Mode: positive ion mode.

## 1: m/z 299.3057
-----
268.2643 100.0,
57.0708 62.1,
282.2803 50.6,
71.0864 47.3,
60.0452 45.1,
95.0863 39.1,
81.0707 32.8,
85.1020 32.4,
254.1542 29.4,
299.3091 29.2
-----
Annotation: Likely formula C18H38N2O ([M+H]+, ion C18H39N2O+). Confidence 0.85. Eluted at 12.7 min.
Peaks: 299.3091 C18H39N2O+ precursor; 282.2803 C18H36NO+ (loss of NH3); 268.2643 C17H34NO+ (loss of CH5N); 95.0863 C7H11+; 85.1020 C6H13+; 81.0707 C6H9+; 71.0864 C5H11+; 60.0452 C2H6NO+; 57.0708 C4H9+

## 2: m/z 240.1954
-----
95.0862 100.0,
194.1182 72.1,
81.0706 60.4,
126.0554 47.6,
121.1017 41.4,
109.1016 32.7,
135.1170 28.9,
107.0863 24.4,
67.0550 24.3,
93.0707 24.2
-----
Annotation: The ion is C14H26NO2+. Confidence 0.99. Eluted at 12.7 min.
Peaks: 135.1170 C10H15+ (loss of C4H11NO2); 121.1017 C9H13+ (loss of C5H13NO2); 109.1016 C8H13+ (loss of C6H13NO2); 107.0863 C8H11+ (loss of C6H15NO2); 95.0862 C7H11+ (loss of C7H15NO2); 93.0707 C7H9+ (loss of C7H17NO2); 81.0706 C6H9+ (loss of C8H17NO2); 67.0550 C5H7+ (loss of C9H19NO2)

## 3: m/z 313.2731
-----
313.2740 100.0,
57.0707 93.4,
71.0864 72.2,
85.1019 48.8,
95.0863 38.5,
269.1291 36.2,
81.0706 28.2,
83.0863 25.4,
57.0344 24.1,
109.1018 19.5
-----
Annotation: The ion is C19H37O3+. Likely class: Glycerolipids. Confidence 1.00. Eluted at 12.7 min.
Peaks: 313.2740 C19H37O3+ precursor; 109.1018 C8H13+; 95.0863 C7H11+; 85.1019 C6H13+; 83.0863 C6H11+; 81.0706 C6H9+; 71.0864 C5H11+; 57.0707 C4H9+; 57.0344 C3H5O+

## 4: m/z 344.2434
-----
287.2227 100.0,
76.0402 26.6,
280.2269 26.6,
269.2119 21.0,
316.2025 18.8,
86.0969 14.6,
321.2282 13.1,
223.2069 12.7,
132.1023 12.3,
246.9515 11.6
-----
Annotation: Likely formula C18H33NO5 ([M+H]+, ion C18H34NO5+). Likely class: Carboxylic acids and derivatives. Confidence 0.98. Eluted at 12.7 min.
Chance of each structure for C18H33NO5 [M+H]+: 16-(carboxymethylamino)-16-oxohexadecanoic acid, O=C(O)CCCCCCCCCCCCCCC(=O)NCC(=O)O (in silico) 0.10; not listed 0.90
Peaks: 287.2227 C16H31O4+ (loss of C2H3NO); 269.2119 C16H29O3+ (loss of C2H5NO2); 223.2069 C15H27O+ (loss of C3H7NO4); 132.1023 C6H14NO2+; 86.0969 C5H12N+; 76.0402 C2H6NO2+

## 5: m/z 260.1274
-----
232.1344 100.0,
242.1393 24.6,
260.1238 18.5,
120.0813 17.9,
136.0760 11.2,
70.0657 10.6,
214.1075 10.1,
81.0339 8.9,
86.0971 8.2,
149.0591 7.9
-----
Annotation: The ion is C15H18NO3+. Confidence 0.99. Eluted at 12.7 min.
Peaks: 232.1344 C14H18NO2+ (loss of CO); 136.0760 C8H10NO+ (loss of C7H8O2); 120.0813 C8H10N+ (loss of C7H8O3); 86.0971 C5H12N+ (loss of C10H6O3); 81.0339 C5H5O+ (loss of C10H13NO2); 70.0657 C4H8N+ (loss of C11H10O3)

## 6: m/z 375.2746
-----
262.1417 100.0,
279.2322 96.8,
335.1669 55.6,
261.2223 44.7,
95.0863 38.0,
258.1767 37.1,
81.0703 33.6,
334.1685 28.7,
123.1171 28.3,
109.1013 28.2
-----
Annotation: Likely formula C20H38O6 ([M+H]+, ion C20H39O6+). Confidence 0.96. Eluted at 12.7 min.
Peaks: 279.2322 C18H31O2+ (loss of C2H8O4); 261.2223 C18H29O+ (loss of C2H10O5); 123.1171 C9H15+; 109.1013 C8H13+; 95.0863 C7H11+; 81.0703 C6H9+

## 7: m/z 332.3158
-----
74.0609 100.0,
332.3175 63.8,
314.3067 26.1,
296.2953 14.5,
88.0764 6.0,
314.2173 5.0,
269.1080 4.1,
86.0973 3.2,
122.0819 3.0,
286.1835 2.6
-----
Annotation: Tentative composition C19H42NO3+. Confidence 0.61. Eluted at 12.7 min.
Peaks: 332.3175 C19H42NO3+ precursor; 314.3067 C19H40NO2+ (loss of H2O); 296.2953 C19H38NO+ (loss of 2 H2O); 88.0764 C4H10NO+; 74.0609 C3H8NO+

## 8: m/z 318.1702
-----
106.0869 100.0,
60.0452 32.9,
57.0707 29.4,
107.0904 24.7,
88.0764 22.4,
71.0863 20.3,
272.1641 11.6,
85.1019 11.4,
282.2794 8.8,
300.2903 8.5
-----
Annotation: The ion is C18H24NO4+. Confidence 0.97. Eluted at 12.7 min.
Peaks: 106.0869 C4H12NO2+; 88.0764 C4H10NO+; 85.1019 C6H13+; 71.0863 C5H11+; 60.0452 C2H6NO+; 57.0707 C4H9+

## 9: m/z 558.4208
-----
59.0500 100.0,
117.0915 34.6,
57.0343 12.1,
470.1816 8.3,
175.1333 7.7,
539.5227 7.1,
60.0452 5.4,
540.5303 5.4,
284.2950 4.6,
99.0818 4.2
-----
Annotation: PPG (9), CC(O)COC(C)COC(C)COC(C)COC(C)COC(C)COC(C)COC(C)COC(C)CO; C27H56O10, [M+NH4]+. No standard was run. Likely class: Organooxygen compounds. Confidence 0.96. Eluted at 12.8 min.
Chance of each structure for C27H56O10 [M+NH4]+: PPG (9), CC(O)COC(C)COC(C)COC(C)COC(C)COC(C)COC(C)COC(C)COC(C)CO 0.96; not listed 0.04
Peaks: 284.2950 C18H38NO+; 175.1333 C9H19O3+; 117.0915 C6H13O2+; 99.0818 C6H11O+; 59.0500 C3H7O+; 57.0343 C3H5O+

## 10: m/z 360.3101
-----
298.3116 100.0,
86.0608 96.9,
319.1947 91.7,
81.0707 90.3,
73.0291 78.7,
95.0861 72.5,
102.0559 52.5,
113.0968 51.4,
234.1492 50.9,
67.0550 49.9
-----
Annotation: The ion is C20H42NO4+. Likely class: Fatty Acyls. Confidence 0.96. Eluted at 12.8 min.
Peaks: 298.3116 C19H40NO+ (loss of CH2O3); 113.0968 C7H13O+; 102.0559 C4H8NO2+; 95.0861 C7H11+; 86.0608 C4H8NO+; 81.0707 C6H9+; 73.0291 C3H5O2+; 67.0550 C5H7+

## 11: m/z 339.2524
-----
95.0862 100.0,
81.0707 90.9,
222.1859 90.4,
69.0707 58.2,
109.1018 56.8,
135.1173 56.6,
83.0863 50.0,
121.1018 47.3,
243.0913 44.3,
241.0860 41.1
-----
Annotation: The ion is C20H35O4+. Confidence 1.00. Eluted at 12.8 min.
Peaks: 135.1173 C10H15+; 121.1018 C9H13+; 109.1018 C8H13+; 95.0862 C7H11+; 83.0863 C6H11+; 81.0707 C6H9+; 69.0707 C5H9+

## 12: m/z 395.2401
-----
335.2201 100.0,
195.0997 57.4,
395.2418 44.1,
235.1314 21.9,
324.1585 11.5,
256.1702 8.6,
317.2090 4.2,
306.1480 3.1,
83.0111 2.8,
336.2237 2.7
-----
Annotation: Likely formula C20H36O6 ([M+Na]+, ion C20H36NaO6+). Likely class: Fatty Acyls. Confidence 0.99. Eluted at 12.8 min.
Chance of each structure for C20H36O6 [M+Na]+: CCCCCC(O)C(C=CC(O)CCCCCCCC(=O)O)OC(C)=O (in silico) 0.07; CCCCCC(OC(C)=O)C(O)C=CC(O)CCCCCCCC(=O)O (in silico) 0.03; not listed 0.90
Peaks: 395.2418 C20H36NaO6+ precursor; 335.2201 C18H32NaO4+ (loss of C2H4O2); 317.2090 C18H30NaO3+ (loss of C2H6O3); 235.1314 C12H20NaO3+ (loss of C8H16O3); 195.0997 C9H16NaO3+

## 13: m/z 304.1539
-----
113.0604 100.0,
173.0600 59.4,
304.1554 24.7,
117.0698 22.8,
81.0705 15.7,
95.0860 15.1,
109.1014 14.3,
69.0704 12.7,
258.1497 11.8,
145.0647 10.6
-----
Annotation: The ion is C17H22NO4+. Confidence 0.99. Eluted at 12.8 min.
Peaks: 304.1554 C17H22NO4+ precursor; 258.1497 C16H20NO2+ (loss of CH2O2); 173.0600 C11H9O2+ (loss of C6H13NO2); 145.0647 C10H9O+ (loss of C7H13NO3); 117.0698 C9H9+ (loss of C8H13NO4); 113.0604 C6H9O2+ (loss of C11H13NO2); 109.1014 C8H13+ (loss of C9H9NO4); 95.0860 C7H11+; 81.0705 C6H9+; 69.0704 C5H9+

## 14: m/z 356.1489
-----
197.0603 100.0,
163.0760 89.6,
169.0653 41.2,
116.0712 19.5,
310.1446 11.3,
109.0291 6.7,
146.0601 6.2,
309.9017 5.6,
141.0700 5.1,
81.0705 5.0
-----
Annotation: Likely formula C20H21NO5 ([M+H]+, ion C20H22NO5+). Confidence 0.86. Eluted at 12.8 min.
Peaks: 310.1446 C19H20NO3+ (loss of CH2O2); 197.0603 C13H9O2+ (loss of C7H13NO3); 169.0653 C12H9O+ (loss of C8H13NO4); 163.0760 C10H11O2+ (loss of C10H11NO3); 146.0601 C9H8NO+; 141.0700 C11H9+; 116.0712 C5H10NO2+; 109.0291 C6H5O2+; 81.0705 C6H9+

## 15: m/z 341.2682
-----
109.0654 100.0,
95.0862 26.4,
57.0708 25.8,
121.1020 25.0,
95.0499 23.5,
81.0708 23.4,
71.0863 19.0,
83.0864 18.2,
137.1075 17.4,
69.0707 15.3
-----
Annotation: The ion is C20H37O4+. Confidence 1.00. Eluted at 12.8 min.
Peaks: 121.1020 C9H13+; 109.0654 C7H9O+; 95.0862 C7H11+; 95.0499 C6H7O+; 83.0864 C6H11+; 81.0708 C6H9+; 71.0863 C5H11+; 69.0707 C5H9+; 57.0708 C4H9+

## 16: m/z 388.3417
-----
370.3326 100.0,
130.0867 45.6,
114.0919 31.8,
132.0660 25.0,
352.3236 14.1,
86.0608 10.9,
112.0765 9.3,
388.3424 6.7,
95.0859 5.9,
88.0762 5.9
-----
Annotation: Likely formula C22H45NO4 ([M+H]+, ion C22H46NO4+). Confidence 0.97. Eluted at 12.9 min.
Peaks: 388.3424 C22H46NO4+ precursor; 370.3326 C22H44NO3+ (loss of H2O); 352.3236 C22H42NO2+ (loss of 2 H2O); 132.0660 C5H10NO3+; 130.0867 C6H12NO2+; 114.0919 C6H12NO+; 112.0765 C6H10NO+; 95.0859 C7H11+; 88.0762 C4H10NO+; 86.0608 C4H8NO+

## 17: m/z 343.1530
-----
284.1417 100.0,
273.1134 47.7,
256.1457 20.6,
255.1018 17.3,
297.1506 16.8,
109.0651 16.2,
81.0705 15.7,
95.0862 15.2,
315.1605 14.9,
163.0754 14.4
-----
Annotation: The ion is C20H23O5+. Confidence 0.99. Eluted at 12.9 min.
Peaks: 315.1605 C19H23O4+ (loss of CO); 297.1506 C19H21O3+ (loss of CH2O2); 284.1417 C18H20O3+•; 273.1134 C16H17O4+ (loss of C4H6O); 255.1018 C16H15O3+ (loss of C4H8O2); 163.0754 C10H11O2+ (loss of C10H12O3); 109.0651 C7H9O+; 95.0862 C7H11+; 81.0705 C6H9+

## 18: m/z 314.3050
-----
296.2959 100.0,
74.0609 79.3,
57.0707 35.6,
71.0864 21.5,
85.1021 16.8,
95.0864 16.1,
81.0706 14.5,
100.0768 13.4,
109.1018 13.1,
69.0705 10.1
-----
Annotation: The ion is C19H40NO2+. Confidence 1.00. Eluted at 12.9 min.
Peaks: 296.2959 C19H38NO+ (loss of H2O); 109.1018 C8H13+; 100.0768 C5H10NO+; 95.0864 C7H11+; 85.1021 C6H13+; 81.0706 C6H9+; 74.0609 C3H8NO+; 71.0864 C5H11+; 69.0705 C5H9+; 57.0707 C4H9+

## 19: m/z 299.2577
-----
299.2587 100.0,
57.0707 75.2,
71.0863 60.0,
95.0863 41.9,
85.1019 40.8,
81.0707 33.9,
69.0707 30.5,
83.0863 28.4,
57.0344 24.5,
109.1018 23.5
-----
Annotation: The ion is C18H35O3+. Likely class: Glycerolipids. Confidence 1.00. Eluted at 12.9 min.
Peaks: 299.2587 C18H35O3+ precursor; 109.1018 C8H13+ (loss of C10H22O3); 95.0863 C7H11+; 85.1019 C6H13+; 83.0863 C6H11+; 81.0707 C6H9+; 71.0863 C5H11+; 69.0707 C5H9+; 57.0707 C4H9+; 57.0344 C3H5O+

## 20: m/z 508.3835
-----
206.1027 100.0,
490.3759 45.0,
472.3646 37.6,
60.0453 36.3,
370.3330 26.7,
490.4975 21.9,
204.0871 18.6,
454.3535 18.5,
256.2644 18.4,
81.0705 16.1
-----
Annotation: Likely formula C26H53NO8 ([M+H]+, ion C26H54NO8+). Confidence 0.94. Eluted at 12.9 min.
Peaks: 490.3759 C26H52NO7+ (loss of H2O); 472.3646 C26H50NO6+ (loss of 2 H2O); 454.3535 C26H48NO5+ (loss of 3 H2O); 370.3330 C22H44NO3+ (loss of C4H10O5); 256.2644 C16H34NO+; 206.1027 C8H16NO5+; 204.0871 C8H14NO5+; 81.0705 C6H9+; 60.0453 C2H6NO+

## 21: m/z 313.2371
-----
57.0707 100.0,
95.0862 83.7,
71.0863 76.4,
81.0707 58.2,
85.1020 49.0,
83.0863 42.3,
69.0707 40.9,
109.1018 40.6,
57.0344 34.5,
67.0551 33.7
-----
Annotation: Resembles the [M+H-H2O]+ spectrum of 8-hydroxy-8-(3-octyloxiran-2-yl)octanoic acid (CCCCCCCCC1OC1C(O)CCCCCCC(=O)O, m/z 297.2424); the precursor differs by +O. Ion formula C18H33O4+. The scaffold is a hypothesis. Eluted at 12.9 min.
Peaks: 109.1018 C8H13+; 95.0862 C7H11+; 85.1020 C6H13+; 83.0863 C6H11+; 81.0707 C6H9+; 71.0863 C5H11+; 69.0707 C5H9+; 67.0551 C5H7+; 57.0707 C4H9+

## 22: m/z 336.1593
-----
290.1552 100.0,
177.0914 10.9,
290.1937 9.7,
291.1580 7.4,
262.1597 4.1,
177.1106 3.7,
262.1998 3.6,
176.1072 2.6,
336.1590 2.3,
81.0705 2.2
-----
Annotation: Tentative composition C21H22NO3+. Confidence 0.63. Eluted at 13.0 min.
Peaks: 336.1590 C21H22NO3+ precursor; 290.1552 C20H20NO+ (loss of CH2O2); 262.1597 C19H20N+ (loss of C2H2O3); 177.0914 C11H13O2+ (loss of C10H9NO)

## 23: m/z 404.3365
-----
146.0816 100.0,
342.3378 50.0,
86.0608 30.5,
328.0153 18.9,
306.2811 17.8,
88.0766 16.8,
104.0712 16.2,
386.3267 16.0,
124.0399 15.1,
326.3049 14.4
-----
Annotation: Formula only (level 4): ion C22H46NO5+; adduct uncertain. Eluted at 13.0 min.
Peaks: 342.3378 C21H44NO2+ (loss of CH2O3); 306.2811 C20H36NO+ (loss of C2H10O4); 146.0816 C6H12NO3+; 124.0399 C6H6NO2+; 104.0712 C4H10NO2+; 88.0766 C4H10NO+; 86.0608 C4H8NO+

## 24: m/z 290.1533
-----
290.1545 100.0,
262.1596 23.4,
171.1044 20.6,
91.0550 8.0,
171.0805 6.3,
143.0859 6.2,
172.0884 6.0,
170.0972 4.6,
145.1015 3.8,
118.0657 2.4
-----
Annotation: Tentative composition C20H20NO+. Confidence 0.84. Eluted at 13.0 min.
Peaks: 290.1545 C20H20NO+ precursor; 262.1596 C19H20N+ (loss of CO); 172.0884 C12H12O+•; 171.1044 C12H13N+•; 171.0805 C12H11O+ (loss of C8H9N); 170.0972 C12H12N+ (loss of C8H8O); 145.1015 C11H13+ (loss of C9H7NO); 143.0859 C11H11+ (loss of C9H9NO); 118.0657 C8H8N+ (loss of C12H12O); 91.0550 C7H7+ (loss of C13H13NO)

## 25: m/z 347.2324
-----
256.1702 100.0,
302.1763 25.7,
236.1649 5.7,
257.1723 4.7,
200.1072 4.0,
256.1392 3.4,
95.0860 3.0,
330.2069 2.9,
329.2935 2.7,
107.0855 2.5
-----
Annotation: Formula only (level 4): C20H30N2O3, [M+H]+. Eluted at 13.0 min.
Peaks: 302.1763 C18H24NO3+ (loss of C2H7N); 256.1702 C17H22NO+ (loss of C3H9NO2); 236.1649 C14H22NO2+ (loss of C6H9NO)

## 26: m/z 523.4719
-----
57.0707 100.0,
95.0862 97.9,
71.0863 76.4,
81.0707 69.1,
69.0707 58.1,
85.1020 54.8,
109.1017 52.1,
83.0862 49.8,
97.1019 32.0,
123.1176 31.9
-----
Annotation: Likely formula C33H64O5 ([M+H-H2O]+, ion C33H63O4+). Likely class: Glycerolipids. Confidence 0.94. Eluted at 13.0 min.
Peaks: 123.1176 C9H15+; 109.1017 C8H13+; 97.1019 C7H13+; 95.0862 C7H11+; 85.1020 C6H13+; 83.0862 C6H11+; 81.0707 C6H9+; 71.0863 C5H11+; 69.0707 C5H9+; 57.0707 C4H9+

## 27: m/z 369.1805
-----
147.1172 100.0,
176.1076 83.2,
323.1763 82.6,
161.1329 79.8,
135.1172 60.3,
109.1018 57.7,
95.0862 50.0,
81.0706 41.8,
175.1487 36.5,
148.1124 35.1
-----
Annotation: Tentative composition C21H25N2O4+. This ion alone may not settle the call. Confidence 0.53. Eluted at 13.0 min.
Peaks: 323.1763 C20H23N2O2+ (loss of CH2O2); 176.1076 C11H14NO+ (loss of C10H11NO3); 175.1487 C13H19+ (loss of C8H6N2O4); 161.1329 C12H17+; 148.1124 C10H14N+; 147.1172 C11H15+; 135.1172 C10H15+; 109.1018 C8H13+; 95.0862 C7H11+; 81.0706 C6H9+

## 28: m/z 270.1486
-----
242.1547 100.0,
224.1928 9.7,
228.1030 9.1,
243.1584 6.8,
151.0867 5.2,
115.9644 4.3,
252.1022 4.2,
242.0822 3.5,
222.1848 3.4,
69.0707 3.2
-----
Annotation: The ion is C17H20NO2+. Confidence 0.94. Eluted at 13.0 min.
Peaks: 242.1547 C16H20NO+ (loss of CO); 228.1030 C14H14NO2+ (loss of C3H6)

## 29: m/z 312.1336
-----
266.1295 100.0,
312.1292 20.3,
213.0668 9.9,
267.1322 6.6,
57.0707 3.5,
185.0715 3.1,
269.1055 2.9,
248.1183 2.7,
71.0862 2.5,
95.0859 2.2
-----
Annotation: Likely formula C17H17N3O3 ([M+H]+, ion C17H18N3O3+). Confidence 0.97. Eluted at 13.0 min.
Chance of each structure for C17H17N3O3 [M+H]+: CC(C)C(NC(=O)c1cc2c(cn1)[nH]c1ccccc12)C(=O)O 0.31; CC(C)C(NC(=O)c1nccc2c1[nH]c1ccccc12)C(=O)O (in silico) 0.09; not listed 0.60
Peaks: 266.1295 C16H16N3O+ (loss of CH2O2); 213.0668 C12H9N2O2+ (loss of C5H9NO)

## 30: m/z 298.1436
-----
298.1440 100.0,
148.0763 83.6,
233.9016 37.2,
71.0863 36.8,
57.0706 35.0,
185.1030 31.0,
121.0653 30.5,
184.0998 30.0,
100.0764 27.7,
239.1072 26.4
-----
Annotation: The ion is C18H20NO3+. Confidence 0.99. Eluted at 13.1 min.
Peaks: 298.1440 C18H20NO3+ precursor; 239.1072 C16H15O2+ (loss of C2H5NO); 148.0763 C9H10NO+ (loss of C9H10O2); 121.0653 C8H9O+ (loss of C10H11NO2); 100.0764 C5H10NO+ (loss of C13H10O2); 71.0863 C5H11+; 57.0706 C4H9+

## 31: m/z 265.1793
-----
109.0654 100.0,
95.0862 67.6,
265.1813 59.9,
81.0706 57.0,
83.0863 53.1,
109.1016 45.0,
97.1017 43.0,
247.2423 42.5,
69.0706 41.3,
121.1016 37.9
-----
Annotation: The ion is C16H25O3+. Confidence 0.99. Eluted at 13.1 min.
Peaks: 265.1813 C16H25O3+ precursor; 121.1016 C9H13+ (loss of C7H12O3); 109.1016 C8H13+ (loss of C8H12O3); 109.0654 C7H9O+ (loss of C9H16O2); 97.1017 C7H13+ (loss of C9H12O3); 95.0862 C7H11+ (loss of C9H14O3); 83.0863 C6H11+ (loss of C10H14O3); 81.0706 C6H9+ (loss of C10H16O3); 69.0706 C5H9+ (loss of C11H16O3)

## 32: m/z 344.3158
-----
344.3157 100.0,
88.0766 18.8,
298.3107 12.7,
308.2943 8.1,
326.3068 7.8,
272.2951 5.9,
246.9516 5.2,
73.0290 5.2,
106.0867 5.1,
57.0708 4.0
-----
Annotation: The ion is C20H42NO3+. Confidence 1.00. Eluted at 13.1 min.
Peaks: 344.3157 C20H42NO3+ precursor; 326.3068 C20H40NO2+ (loss of H2O); 298.3107 C19H40NO+ (loss of CH2O2); 272.2951 C17H38NO+ (loss of C3H4O2); 106.0867 C4H12NO2+; 88.0766 C4H10NO+; 73.0290 C3H5O2+; 57.0708 C4H9+

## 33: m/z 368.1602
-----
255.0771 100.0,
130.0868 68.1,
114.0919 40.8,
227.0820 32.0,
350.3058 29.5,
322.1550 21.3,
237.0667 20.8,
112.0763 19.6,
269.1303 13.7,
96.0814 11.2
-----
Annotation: Likely formula C20H21N3O4 ([M+H]+, ion C20H22N3O4+). Confidence 0.86. Eluted at 13.2 min.
Peaks: 269.1303 C16H17N2O2+ (loss of C4H5NO2); 255.0771 C14H11N2O3+ (loss of C6H11NO); 237.0667 C14H9N2O2+ (loss of C6H13NO2); 227.0820 C13H11N2O2+ (loss of C7H11NO2); 130.0868 C6H12NO2+; 114.0919 C6H12NO+; 112.0763 C6H10NO+; 96.0814 C6H10N+

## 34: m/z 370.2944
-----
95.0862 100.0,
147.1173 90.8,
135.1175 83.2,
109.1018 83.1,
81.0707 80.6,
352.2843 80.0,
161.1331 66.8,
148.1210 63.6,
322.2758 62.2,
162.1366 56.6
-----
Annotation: The ion is C21H40NO4+. Confidence 0.98. Eluted at 13.2 min.
Peaks: 322.2758 C20H36NO2+ (loss of CH4O2); 161.1331 C12H17+; 147.1173 C11H15+; 135.1175 C10H15+; 109.1018 C8H13+; 95.0862 C7H11+; 81.0707 C6H9+

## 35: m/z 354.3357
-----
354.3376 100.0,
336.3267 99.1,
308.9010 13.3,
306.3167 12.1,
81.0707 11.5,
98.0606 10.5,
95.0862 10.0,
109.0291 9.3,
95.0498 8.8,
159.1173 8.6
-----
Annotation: Tentative composition C22H44NO2+. Confidence 0.79. Eluted at 13.2 min.
Peaks: 354.3376 C22H44NO2+ precursor; 336.3267 C22H42NO+ (loss of H2O); 306.3167 C21H40N+ (loss of CH4O2); 159.1173 C12H15+ (loss of C10H29NO2); 98.0606 C5H8NO+; 95.0862 C7H11+; 95.0498 C6H7O+; 81.0707 C6H9+

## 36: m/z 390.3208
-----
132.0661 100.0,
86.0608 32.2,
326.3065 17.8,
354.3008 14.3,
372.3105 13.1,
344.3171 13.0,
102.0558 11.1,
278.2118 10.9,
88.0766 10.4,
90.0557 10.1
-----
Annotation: Likely formula C21H43NO5 ([M+H]+, ion C21H44NO5+). Confidence 0.97. Eluted at 13.2 min.
Chance of each structure for C21H43NO5 [M+H]+: CCCCCCCCCCCCCCC(O)C(O)C(CO)NC(C)C(=O)O (in silico) 0.18; not listed 0.82
Peaks: 354.3008 C21H40NO3+ (loss of 2 H2O); 344.3171 C20H42NO3+ (loss of CH2O2); 326.3065 C20H40NO2+ (loss of CH2O2 + H2O); 132.0661 C5H10NO3+; 102.0558 C4H8NO2+; 90.0557 C3H8NO2+; 88.0766 C4H10NO+; 86.0608 C4H8NO+

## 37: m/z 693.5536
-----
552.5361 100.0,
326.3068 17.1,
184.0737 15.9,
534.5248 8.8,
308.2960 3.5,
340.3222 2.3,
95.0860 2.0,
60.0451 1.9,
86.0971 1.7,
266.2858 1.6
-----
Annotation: The ion is C37H78N2O7P+. Likely class: Organic phosphoric acids and derivatives. Confidence 0.97. Eluted at 13.2 min.
Peaks: 552.5361 C35H70NO3+ (loss of C2H8NO4P); 534.5248 C35H68NO2+ (loss of C2H10NO5P); 326.3068 C20H40NO2+; 184.0737 C5H15NO4P+

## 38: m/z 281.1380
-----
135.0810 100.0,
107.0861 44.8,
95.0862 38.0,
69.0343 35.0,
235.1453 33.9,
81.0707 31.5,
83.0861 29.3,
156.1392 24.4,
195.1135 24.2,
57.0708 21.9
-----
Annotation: The ion is C15H21O5+. Confidence 0.98. Eluted at 13.2 min.
Peaks: 135.0810 C9H11O+ (loss of C6H10O4); 107.0861 C8H11+ (loss of C7H10O5); 95.0862 C7H11+ (loss of C8H10O5); 83.0861 C6H11+ (loss of C9H10O5); 81.0707 C6H9+; 69.0343 C4H5O+; 57.0708 C4H9+

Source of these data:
Source given for the study: cereal vinegar sediment (food)
Acquired on: Q Exactive HF-X
Preparation in this study: 100 mg sediment extracted with 80% methanol containing 2-chlorophenylalanine, bead grinding, ultrasonication, centrifugation, 0.22 um filtration. Vanquish UHPLC, HSS T3 column, Q Exactive HF-X, positive mode, DDA HCD.
Material: cereal vinegar sediment
Method: positive mode, HSS T3, Q Exactive HF-X
Extract: 80% methanol
Title: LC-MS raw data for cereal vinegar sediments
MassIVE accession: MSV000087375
